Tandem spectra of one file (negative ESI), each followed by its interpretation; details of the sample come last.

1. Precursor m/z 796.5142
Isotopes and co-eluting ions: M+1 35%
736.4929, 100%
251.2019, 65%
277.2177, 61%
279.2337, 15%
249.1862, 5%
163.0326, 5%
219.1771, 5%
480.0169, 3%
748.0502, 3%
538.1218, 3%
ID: Head-group and chain ions give phosphatidylcholine: PC 16:2_18:3, C42H74NO8P, [M+HCOO]-. Double-bond positions are not determined. RT 9.7 min. CE 21.5.
Fragment ions: 249.1862 C16H25O2-; 251.2019 C16H27O2-; 277.2177 C18H29O2-; 279.2337 C18H31O2-; 736.4929 C41H71NO8P-

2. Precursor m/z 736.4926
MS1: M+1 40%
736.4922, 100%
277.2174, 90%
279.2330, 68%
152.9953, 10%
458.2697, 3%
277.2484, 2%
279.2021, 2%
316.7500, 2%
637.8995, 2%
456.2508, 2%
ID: Ion C41H71NO8P-, likely [M-H]- of C41H72NO8P; structure open. Class: Glycerophospholipids. RT 9.2 min. CE 21.5.
Fragment ions: 152.9953 C3H6O5P-; 277.2174 C18H29O2-; 279.2330 C18H31O2-; 736.4922 precursor

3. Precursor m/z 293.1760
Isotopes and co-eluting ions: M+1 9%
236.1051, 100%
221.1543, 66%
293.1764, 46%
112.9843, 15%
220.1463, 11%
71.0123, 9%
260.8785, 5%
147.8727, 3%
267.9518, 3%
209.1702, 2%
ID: Ion C17H25O4-, likely [M-H]- of C17H26O4; structure open. RT 9.1 min. CE 21.5.
Ranked candidates for C17H26O4 [M-H]-: CC(C)(C)C1=CC(O)(CCC(=O)O)C=C(C(C)(C)C)C1=O (0.37); CCOC(=O)C1=CC(O)(C(C)(C)C)C(=O)C(C(C)(C)C)=C1 (0.04); (3,5-ditert-butyl-4-hydroxyphenyl) 3-hydroxypropanoate, CC(C)(C)c1cc(OC(=O)CCO)cc(C(C)(C)C)c1O (0.04); not listed (0.55)
Fragment ions: 220.1463 C14H20O2-•; 221.1543 C14H21O2-; 236.1051 C13H16O4-•; 293.1764 precursor

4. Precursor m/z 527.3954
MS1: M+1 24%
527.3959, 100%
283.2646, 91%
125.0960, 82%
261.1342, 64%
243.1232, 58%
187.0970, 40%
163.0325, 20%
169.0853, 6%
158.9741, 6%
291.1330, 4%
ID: The ion is C30H55O7-. Class: Glycerolipids. RT 8.9 min. CE 21.5.
Fragment ions: 187.0970 C9H15O4-; 243.1232 C12H19O5-; 261.1342 C12H21O6-; 283.2646 C18H35O2-; 527.3959 precursor

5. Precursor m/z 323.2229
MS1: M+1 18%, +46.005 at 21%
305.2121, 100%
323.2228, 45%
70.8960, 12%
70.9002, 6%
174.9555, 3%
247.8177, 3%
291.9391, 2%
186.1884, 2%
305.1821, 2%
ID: The ion is C19H31O4-. RT 8.7 min. CE 21.5.
Fragment ions: 305.2121 C19H29O3-; 323.2228 precursor

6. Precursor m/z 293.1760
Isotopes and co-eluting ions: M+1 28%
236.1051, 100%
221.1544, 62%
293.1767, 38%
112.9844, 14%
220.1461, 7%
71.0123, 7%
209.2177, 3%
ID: Ion C17H25O4-, likely [M-H]- of C17H26O4; structure open. RT 9.3 min. CE 21.5.
Ranked candidates for C17H26O4 [M-H]-: CC(C)(C)C1=CC(O)(CCC(=O)O)C=C(C(C)(C)C)C1=O (0.37); CCOC(=O)C1=CC(O)(C(C)(C)C)C(=O)C(C(C)(C)C)=C1 (0.04); (3,5-ditert-butyl-4-hydroxyphenyl) 3-hydroxypropanoate, CC(C)(C)c1cc(OC(=O)CCO)cc(C(C)(C)C)c1O (0.04); not listed (0.55)
Fragment ions: 221.1544 C14H21O2-; 236.1051 C13H16O4-•; 293.1767 precursor

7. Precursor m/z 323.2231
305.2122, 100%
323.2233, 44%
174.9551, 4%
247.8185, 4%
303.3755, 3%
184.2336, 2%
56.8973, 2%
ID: The ion is C19H31O4-. RT 9.4 min. CE 21.5.
Fragment ions: 305.2122 C19H29O3-; 323.2233 precursor

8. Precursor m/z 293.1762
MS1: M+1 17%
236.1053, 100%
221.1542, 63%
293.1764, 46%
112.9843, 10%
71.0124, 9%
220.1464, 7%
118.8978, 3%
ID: The ion is C17H25O4-. RT 8.9 min. CE 21.5.
Fragment ions: 221.1542 C14H21O2-; 236.1053 C13H16O4-•; 293.1764 precursor

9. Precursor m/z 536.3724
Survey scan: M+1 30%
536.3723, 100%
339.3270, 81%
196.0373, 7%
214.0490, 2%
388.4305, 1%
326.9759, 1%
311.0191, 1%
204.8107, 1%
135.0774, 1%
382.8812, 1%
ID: LPE 22:0, C27H56NO7P, [M-H]-; lysophosphatidylethanolamine by its class-specific fragments. RT 9.2 min. CE 21.5.
Fragment ions: 196.0373 C5H11NO5P-; 339.3270 C22H43O2-; 536.3723 precursor

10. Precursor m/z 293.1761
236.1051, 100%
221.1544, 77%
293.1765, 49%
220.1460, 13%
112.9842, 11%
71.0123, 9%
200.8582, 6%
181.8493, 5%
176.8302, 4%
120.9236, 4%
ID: Ion C17H25O4-, likely [M-H]- of C17H26O4; structure open. RT 8.5 min. CE 21.5.
Ranked candidates for C17H26O4 [M-H]-: CC(C)(C)C1=CC(O)(CCC(=O)O)C=C(C(C)(C)C)C1=O (0.37); CCOC(=O)C1=CC(O)(C(C)(C)C)C(=O)C(C(C)(C)C)=C1 (0.04); (3,5-ditert-butyl-4-hydroxyphenyl) 3-hydroxypropanoate, CC(C)(C)c1cc(OC(=O)CCO)cc(C(C)(C)C)c1O (0.04); not listed (0.55)
Fragment ions: 220.1460 C14H20O2-•; 221.1544 C14H21O2-; 236.1051 C13H16O4-•; 293.1765 precursor

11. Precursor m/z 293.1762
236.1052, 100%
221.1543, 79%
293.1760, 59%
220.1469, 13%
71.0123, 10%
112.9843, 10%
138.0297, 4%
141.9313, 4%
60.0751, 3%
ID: Ion C17H25O4-, likely [M-H]- of C17H26O4; structure open. RT 8.7 min. CE 21.5.
Ranked candidates for C17H26O4 [M-H]-: CC(C)(C)C1=CC(O)(CCC(=O)O)C=C(C(C)(C)C)C1=O (0.37); CCOC(=O)C1=CC(O)(C(C)(C)C)C(=O)C(C(C)(C)C)=C1 (0.04); (3,5-ditert-butyl-4-hydroxyphenyl) 3-hydroxypropanoate, CC(C)(C)c1cc(OC(=O)CCO)cc(C(C)(C)C)c1O (0.04); not listed (0.55)
Fragment ions: 220.1469 C14H20O2-•; 221.1543 C14H21O2-; 236.1052 C13H16O4-•; 293.1760 precursor

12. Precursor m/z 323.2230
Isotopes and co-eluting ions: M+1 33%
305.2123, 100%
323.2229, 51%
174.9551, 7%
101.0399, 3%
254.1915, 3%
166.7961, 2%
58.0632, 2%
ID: Ion C19H31O4-, likely [M-H]- of C19H32O4; structure open. RT 9.2 min. CE 21.5.
Fragment ions: 305.2123 C19H29O3-; 323.2229 precursor

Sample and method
Species: Solanum lycopersicum
Acquired on: Thermo Q Exactive Plus Orbitrap
Strain: Moneymaker
Method: C30 reversed phase, negative mode
Extract: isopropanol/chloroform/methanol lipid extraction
Material: roots
Treatment: control (no waterlogging)
Sample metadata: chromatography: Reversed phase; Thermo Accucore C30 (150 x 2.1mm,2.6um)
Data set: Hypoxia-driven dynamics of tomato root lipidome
